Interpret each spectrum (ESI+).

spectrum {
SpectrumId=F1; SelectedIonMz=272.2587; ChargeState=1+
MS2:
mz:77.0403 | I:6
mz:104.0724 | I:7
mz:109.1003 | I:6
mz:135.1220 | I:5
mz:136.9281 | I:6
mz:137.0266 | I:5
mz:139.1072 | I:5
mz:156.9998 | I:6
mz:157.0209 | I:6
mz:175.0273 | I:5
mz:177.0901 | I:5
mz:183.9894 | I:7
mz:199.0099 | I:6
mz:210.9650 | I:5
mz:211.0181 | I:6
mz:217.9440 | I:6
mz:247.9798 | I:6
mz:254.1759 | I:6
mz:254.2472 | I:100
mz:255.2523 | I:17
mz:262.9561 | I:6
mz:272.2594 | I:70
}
Ion formula C16H34NO2+; adduct and structure open. Confidence 0.98. RT 6.9 min.
Peak formulas, by exact mass: 109.1003: C8H13+ loss of C8H21NO2 | 254.2472: C16H32NO+ loss of H2O | 272.2594: C16H34NO2+ (precursor)

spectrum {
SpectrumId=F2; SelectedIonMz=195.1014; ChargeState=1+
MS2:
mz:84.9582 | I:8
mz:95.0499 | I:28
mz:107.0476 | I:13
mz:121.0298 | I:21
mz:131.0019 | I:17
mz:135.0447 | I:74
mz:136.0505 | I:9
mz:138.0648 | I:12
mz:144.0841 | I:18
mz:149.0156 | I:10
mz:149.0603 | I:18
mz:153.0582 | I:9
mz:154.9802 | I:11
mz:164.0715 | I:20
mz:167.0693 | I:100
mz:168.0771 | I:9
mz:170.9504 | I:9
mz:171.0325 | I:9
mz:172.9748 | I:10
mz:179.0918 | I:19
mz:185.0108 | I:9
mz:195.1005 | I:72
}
Ion formula C11H15O3+; adduct and structure open. Confidence 0.97. RT 7.4 min.
Peak formulas, by exact mass: 95.0499: C6H7O+ loss of C5H8O2 | 135.0447: C8H7O2+ loss of C3H8O | 149.0603: C9H9O2+ loss of C2H6O | 167.0693: C9H11O3+ loss of C2H4 | 195.1005: C11H15O3+ (precursor)

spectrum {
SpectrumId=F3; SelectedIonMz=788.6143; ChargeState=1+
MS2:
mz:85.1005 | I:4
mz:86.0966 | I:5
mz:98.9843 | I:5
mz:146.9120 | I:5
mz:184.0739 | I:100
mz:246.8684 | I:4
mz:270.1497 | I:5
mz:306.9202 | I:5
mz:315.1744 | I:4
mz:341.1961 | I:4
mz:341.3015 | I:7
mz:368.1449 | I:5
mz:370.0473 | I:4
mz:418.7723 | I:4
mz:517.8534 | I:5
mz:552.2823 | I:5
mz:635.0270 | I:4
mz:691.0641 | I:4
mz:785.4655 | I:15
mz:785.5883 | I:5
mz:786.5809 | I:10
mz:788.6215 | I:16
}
Lipid: PC 36:1 (C44H86NO8P, [M+H]+). RT 9.7 min.
Peak formulas, by exact mass: 85.1005: C6H13+ | 86.0966: C5H12N+ | 98.9843: H4O4P+ | 184.0739: C5H15NO4P+ | 270.1497: C17H20NO2+ | 315.1744: C23H23O+ | 788.6215: C44H87NO8P+ (precursor)

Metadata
Instrument: maXis 4G
Run type: blank
Data set: Nobel twin study blood plasma
